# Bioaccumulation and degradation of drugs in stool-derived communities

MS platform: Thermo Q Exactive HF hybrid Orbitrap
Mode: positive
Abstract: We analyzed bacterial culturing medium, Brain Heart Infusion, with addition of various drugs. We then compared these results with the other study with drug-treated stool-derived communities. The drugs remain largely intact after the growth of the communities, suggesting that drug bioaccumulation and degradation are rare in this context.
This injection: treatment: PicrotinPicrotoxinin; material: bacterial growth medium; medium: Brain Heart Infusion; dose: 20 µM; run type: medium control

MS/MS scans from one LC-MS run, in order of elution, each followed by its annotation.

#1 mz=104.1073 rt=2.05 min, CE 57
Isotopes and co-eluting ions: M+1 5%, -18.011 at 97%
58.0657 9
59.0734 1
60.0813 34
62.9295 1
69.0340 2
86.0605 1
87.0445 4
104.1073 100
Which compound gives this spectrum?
[M]+ of C5H14NO: Choline, C[N+](C)(C)CCO. Likely class: Organonitrogen compounds.
Chance of each structure for C5H14NO [M]+: Choline, C[N+](C)(C)CCO (0.92) | not listed (0.08)
Peak assignments: 104.1073 C5H14NO+ (precursor) | 60.0813 C3H10N+ protonated trimethylamine | 58.0657 C3H8N+ dimethyliminium

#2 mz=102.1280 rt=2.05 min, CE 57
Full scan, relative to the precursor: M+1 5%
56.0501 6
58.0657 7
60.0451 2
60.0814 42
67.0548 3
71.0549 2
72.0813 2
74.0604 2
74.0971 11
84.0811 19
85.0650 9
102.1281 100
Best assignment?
The ion is C6H16N+.
Peak assignments: 102.1281 C6H16N+ (precursor) | 74.0971 C4H12N+ (loss of C2H4) | 72.0813 C4H10N+ (loss of C2H6) | 60.0814 C3H10N+ (loss of C3H6) | 58.0657 C3H8N+ (loss of C3H8)

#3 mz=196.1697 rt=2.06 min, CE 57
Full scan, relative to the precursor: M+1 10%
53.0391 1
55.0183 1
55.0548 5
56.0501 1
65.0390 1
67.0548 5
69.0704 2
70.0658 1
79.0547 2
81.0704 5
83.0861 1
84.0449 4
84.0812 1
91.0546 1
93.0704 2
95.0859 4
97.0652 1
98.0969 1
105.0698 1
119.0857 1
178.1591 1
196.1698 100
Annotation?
Ion C12H22NO+, likely [M+H]+ of C12H21NO; structure open.
Chance of each structure for C12H21NO [M+H]+: 5-[(E)-oct-1-enyl]pyrrolidin-2-one, CCCCCCC=CC1CCC(=O)N1 (0.16) | not listed (0.84)
Peak assignments: 196.1698 C12H22NO+ (precursor) | 178.1591 C12H20N+ (loss of H2O) | 119.0857 C9H11+ (loss of C3H11NO) | 105.0698 C8H9+ (loss of C4H13NO) | 98.0969 C6H12N+ (loss of C6H10O) | 97.0652 C6H9O+ (loss of C6H13N) | 95.0859 C7H11+ | 93.0704 C7H9+ | 91.0546 C7H7+ | 84.0812 C5H10N+ | 84.0449 C4H6NO+ | 83.0861 C6H11+ | 81.0704 C6H9+ | 79.0547 C6H7+ | 70.0658 C4H8N+ | 69.0704 C5H9+ | 67.0548 C5H7+ | 65.0390 C5H5+ | 56.0501 C3H6N+ | 55.0548 C4H7+ | 55.0183 C3H3O+ | 53.0391 C4H5+

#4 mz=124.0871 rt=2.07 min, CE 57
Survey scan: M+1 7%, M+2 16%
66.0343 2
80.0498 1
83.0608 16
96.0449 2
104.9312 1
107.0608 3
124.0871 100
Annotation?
The ion is C6H10N3+.
Peak assignments: 124.0871 C6H10N3+ (precursor) | 107.0608 C6H7N2+ (loss of NH3) | 83.0608 C4H7N2+ (loss of C2H3N) | 80.0498 C5H6N+ (loss of CH4N2) | 66.0343 C4H4N+ (loss of C2H6N2)

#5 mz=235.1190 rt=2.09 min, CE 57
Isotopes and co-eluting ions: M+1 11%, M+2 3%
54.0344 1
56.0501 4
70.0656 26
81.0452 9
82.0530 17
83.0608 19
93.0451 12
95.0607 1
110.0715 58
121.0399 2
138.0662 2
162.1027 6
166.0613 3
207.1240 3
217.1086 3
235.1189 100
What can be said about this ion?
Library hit: Cyclo(his-pro); C11H14N4O2; [M+H]+; O=C1NC(Cc2cnc[nH]2)C(=O)N2CCCC12.
Peak assignments: 235.1189 C11H15N4O2+ (precursor) | 217.1086 C11H13N4O+ (loss of H2O) | 207.1240 C10H15N4O+ (loss of CO) | 166.0613 C7H8N3O2+ (loss of C4H7N) | 162.1027 C9H12N3+ (loss of C2H3NO2) | 138.0662 C6H8N3O+ (loss of C5H7NO) | 121.0399 C6H5N2O+ | 110.0715 C5H8N3+ histidine immonium | 95.0607 C5H7N2+ | 93.0451 C5H5N2+ | 83.0608 C4H7N2+ (piece *Cc1cnc[nH]1) | 81.0452 C4H5N2+ (piece *Cc1cnc[nH]1) | 70.0656 C4H8N+ pyrrolinium (proline/pyrrolidine immonium) | 56.0501 C3H6N+ | 54.0344 C3H4N+

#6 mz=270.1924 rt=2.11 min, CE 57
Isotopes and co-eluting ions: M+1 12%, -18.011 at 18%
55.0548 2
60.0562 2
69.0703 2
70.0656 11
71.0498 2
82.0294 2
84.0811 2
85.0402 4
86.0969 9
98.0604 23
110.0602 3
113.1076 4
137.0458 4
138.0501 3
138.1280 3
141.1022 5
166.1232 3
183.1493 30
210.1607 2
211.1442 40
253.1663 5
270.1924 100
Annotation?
Ion C12H24N5O2+, likely [M+H]+ of C12H23N5O2; structure open.
Chance of each structure for C12H23N5O2 [M+H]+: cyclo(L-Leu-Arg), CC(C)CC1NC(=O)C(CCCNC(=N)N)NC1=O (0.44) | CCC(C)C1NC(=O)C(CCCNC(=N)N)NC1=O (in silico) (0.07) | not listed (0.49)
Peak assignments: 270.1924 C12H24N5O2+ (precursor) | 253.1663 C12H21N4O2+ (loss of NH3) | 211.1442 C11H19N2O2+ (loss of CH5N3) | 210.1607 C11H20N3O+ (loss of CH4N2O) | 183.1493 C10H19N2O+ (loss of C2H5N3O) | 166.1232 C10H16NO+ | 141.1022 C7H13N2O+ | 138.1280 C9H16N+ | 137.0458 C5H5N4O+ | 113.1076 C6H13N2+ | 110.0602 C6H8NO+ | 98.0604 C5H8NO+ | 86.0969 C5H12N+ | 85.0402 C3H5N2O+ | 84.0811 C5H10N+ | 82.0294 C4H4NO+ | 71.0498 C4H7O+ | 70.0656 C4H8N+ | 55.0548 C4H7+

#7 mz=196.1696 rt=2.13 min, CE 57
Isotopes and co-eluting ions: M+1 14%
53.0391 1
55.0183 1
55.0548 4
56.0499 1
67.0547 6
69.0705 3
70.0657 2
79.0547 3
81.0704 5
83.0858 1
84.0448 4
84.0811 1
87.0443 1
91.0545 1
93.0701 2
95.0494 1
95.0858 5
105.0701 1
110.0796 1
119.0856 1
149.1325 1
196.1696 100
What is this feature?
The ion is C12H22NO+.
Peak assignments: 196.1696 C12H22NO+ (precursor) | 149.1325 C11H17+ (loss of CH5NO) | 119.0856 C9H11+ (loss of C3H11NO) | 105.0701 C8H9+ (loss of C4H13NO) | 95.0858 C7H11+ | 95.0494 C6H7O+ | 93.0701 C7H9+ | 91.0545 C7H7+ | 84.0811 C5H10N+ | 84.0448 C4H6NO+ | 83.0858 C6H11+ | 81.0704 C6H9+ | 79.0547 C6H7+ | 70.0657 C4H8N+ | 69.0705 C5H9+ | 67.0547 C5H7+ | 56.0499 C3H6N+ | 55.0548 C4H7+ | 55.0183 C3H3O+ | 53.0391 C4H5+

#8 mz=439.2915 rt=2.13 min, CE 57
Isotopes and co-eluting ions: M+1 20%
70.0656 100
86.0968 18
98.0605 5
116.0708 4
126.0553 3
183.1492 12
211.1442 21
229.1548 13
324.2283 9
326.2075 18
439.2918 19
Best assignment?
Ion C22H39N4O5+, likely [M+H]+ of C22H38N4O5; structure open.
Chance of each structure for C22H38N4O5 [M+H]+: CC(C)CC(N)C(=O)N1CCCC1C(=O)N1CCCC1C(=O)NC(CC(C)C)C(=O)O (0.04) | CCC(C)C(NC(=O)C1CCCN1C(=O)C1CCCN1C(=O)C(N)CC(C)C)C(=O)O (in silico) (0.04) | CCC(C)C(N)C(=O)N1CCCC1C(=O)N1CCCC1C(=O)NC(C(=O)O)C(C)CC (in silico) (0.03) | CCC(C)C(N)C(=O)N1CCCC1C(=O)N1CCCC1C(=O)NC(CC(C)C)C(=O)O (in silico) (0.03) | not listed (0.86)
Peak assignments: 439.2918 C22H39N4O5+ (precursor) | 326.2075 C16H28N3O4+ | 324.2283 C17H30N3O3+ | 229.1548 C11H21N2O3+ | 211.1442 C11H19N2O2+ | 183.1492 C10H19N2O+ | 98.0605 C5H8NO+ | 86.0968 C5H12N+ | 70.0656 C4H8N+

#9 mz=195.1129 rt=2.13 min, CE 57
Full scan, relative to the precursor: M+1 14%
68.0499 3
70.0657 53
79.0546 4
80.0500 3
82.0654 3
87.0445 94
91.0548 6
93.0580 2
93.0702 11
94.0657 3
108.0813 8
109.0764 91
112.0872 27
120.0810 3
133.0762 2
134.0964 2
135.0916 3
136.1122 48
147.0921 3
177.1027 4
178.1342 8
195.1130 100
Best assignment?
Best ion formula, uncertain: C10H15N2O2+.
Peak assignments: 195.1130 C10H15N2O2+ (precursor) | 136.1122 C9H14N+ (loss of CHNO2) | 109.0764 C6H9N2+ (loss of C4H6O2) | 108.0813 C7H10N+ (loss of C3H5NO2) | 93.0702 C7H9+ | 91.0548 C7H7+ | 87.0445 C4H7O2+ | 70.0657 C4H8N+

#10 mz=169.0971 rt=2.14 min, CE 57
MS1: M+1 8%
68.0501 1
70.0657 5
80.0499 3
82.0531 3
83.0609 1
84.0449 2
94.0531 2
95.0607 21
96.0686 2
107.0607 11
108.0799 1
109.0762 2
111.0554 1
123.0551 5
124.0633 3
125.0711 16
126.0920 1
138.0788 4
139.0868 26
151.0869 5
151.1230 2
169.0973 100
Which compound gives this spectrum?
Ion C8H13N2O2+, likely [M+H]+ of C8H12N2O2; structure open.
Peak assignments: 169.0973 C8H13N2O2+ (precursor) | 151.0869 C8H11N2O+ (loss of H2O) | 139.0868 C7H11N2O+ (loss of CH2O) | 138.0788 C7H10N2O+• | 125.0711 C6H9N2O+ (loss of C2H4O) | 124.0633 C6H8N2O+• | 123.0551 C6H7N2O+ (loss of C2H6O) | 111.0554 C5H7N2O+ (loss of C3H6O) | 109.0762 C6H9N2+ (loss of C2H4O2) | 107.0607 C6H7N2+ (loss of C2H6O2) | 95.0607 C5H7N2+ (loss of C3H6O2) | 84.0449 C4H6NO+ (loss of C4H7NO) | 80.0499 C5H6N+ (loss of C3H7NO2) | 70.0657 C4H8N+ (loss of C4H5NO2) | 68.0501 C4H6N+

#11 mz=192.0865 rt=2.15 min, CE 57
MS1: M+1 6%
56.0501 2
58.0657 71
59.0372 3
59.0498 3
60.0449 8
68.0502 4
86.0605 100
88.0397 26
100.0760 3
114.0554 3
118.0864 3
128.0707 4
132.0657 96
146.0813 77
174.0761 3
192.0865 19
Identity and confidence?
Ion C7H14NO5+, likely [M+H]+ of C7H13NO5; structure open.
Chance of each structure for C7H13NO5 [M+H]+: CC(CC(=O)O)NC(CO)C(=O)O (0.21) | COC(=O)C(C)NC(CO)C(=O)O (in silico) (0.06) | not listed (0.73)
Peak assignments: 192.0865 C7H14NO5+ (precursor) | 146.0813 C6H12NO3+ (loss of CH2O2) | 132.0657 C5H10NO3+ (loss of C2H4O2) | 128.0707 C6H10NO2+ (loss of CH2O2 + H2O) | 88.0397 C3H6NO2+ | 86.0605 C4H8NO+ | 68.0502 C4H6N+ | 60.0449 C2H6NO+ | 58.0657 C3H8N+

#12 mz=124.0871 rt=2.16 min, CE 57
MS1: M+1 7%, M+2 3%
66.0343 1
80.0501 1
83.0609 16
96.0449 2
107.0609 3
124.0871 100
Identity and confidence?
The ion is C6H10N3+. Possibly formed in the source.
Peak assignments: 124.0871 C6H10N3+ (precursor) | 107.0609 C6H7N2+ (loss of NH3) | 83.0609 C4H7N2+ (loss of C2H3N) | 80.0501 C5H6N+ (loss of CH4N2) | 66.0343 C4H4N+ (loss of C2H6N2)
